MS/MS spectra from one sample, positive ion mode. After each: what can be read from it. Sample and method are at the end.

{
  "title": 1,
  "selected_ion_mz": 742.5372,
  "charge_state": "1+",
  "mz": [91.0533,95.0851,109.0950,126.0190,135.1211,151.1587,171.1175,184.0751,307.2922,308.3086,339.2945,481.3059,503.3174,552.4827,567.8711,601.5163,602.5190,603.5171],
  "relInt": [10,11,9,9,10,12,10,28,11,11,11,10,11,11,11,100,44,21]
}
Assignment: The ion is C41H77NO8P+. Likely class: Glycerophospholipids. Observed at 13.4 min.

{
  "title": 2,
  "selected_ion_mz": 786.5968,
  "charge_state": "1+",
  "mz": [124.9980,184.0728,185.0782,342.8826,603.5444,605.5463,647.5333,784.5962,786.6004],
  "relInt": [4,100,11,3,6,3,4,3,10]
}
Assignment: Fragments are those of a phosphatidylcholine. Mass fits PC 36:2, C44H84NO8P, as [M+H]+. Observed at 13.0 min.

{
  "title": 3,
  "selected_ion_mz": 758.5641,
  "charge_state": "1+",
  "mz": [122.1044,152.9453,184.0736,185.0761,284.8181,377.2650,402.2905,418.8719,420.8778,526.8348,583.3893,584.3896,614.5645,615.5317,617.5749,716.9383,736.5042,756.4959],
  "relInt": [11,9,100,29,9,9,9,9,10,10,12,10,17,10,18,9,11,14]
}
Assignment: Fragments are those of a phosphatidylcholine. Mass fits PC 34:2, C42H80NO8P, as [M+H]+. Sum composition; the individual chains are not resolved. Observed at 14.0 min.

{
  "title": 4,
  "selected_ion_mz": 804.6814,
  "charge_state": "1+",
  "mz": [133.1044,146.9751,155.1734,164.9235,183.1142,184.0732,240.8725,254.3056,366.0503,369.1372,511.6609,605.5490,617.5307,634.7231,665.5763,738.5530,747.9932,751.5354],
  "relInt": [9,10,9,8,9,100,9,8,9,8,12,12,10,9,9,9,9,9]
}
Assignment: Level 3: PC O-38:0 | C46H94NO7P | [M+H]+. Observed at 12.8 min.

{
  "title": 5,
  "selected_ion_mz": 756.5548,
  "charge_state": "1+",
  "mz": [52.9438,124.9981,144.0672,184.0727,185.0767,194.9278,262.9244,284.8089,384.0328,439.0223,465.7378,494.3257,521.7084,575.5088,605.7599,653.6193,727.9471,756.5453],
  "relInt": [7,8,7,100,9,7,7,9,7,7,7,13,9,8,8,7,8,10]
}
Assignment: Lipid: PC 34:3 (C42H78NO8P, [M+H]+). Observed at 13.2 min.

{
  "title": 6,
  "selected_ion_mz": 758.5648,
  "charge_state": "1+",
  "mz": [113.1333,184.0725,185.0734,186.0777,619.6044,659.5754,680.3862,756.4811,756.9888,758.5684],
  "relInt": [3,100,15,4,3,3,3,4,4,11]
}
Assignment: Lipid: PC 34:2 (C42H80NO8P, [M+H]+). Observed at 13.5 min.

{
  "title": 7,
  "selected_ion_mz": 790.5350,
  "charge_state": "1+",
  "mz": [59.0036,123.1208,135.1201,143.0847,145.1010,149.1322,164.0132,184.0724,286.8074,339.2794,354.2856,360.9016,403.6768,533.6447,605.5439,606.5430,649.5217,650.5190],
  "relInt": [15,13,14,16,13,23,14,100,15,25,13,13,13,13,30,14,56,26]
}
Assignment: Ion formula probably C45H77NO8P+. Likely class: Glycerophospholipids. Observed at 13.3 min.

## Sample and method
Organism: Mus musculus
Instrument: maXis
Preparation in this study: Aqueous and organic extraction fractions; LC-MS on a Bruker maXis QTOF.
Extract: aqueous
Dataset: Mouse dataset
Keywords: Mouse
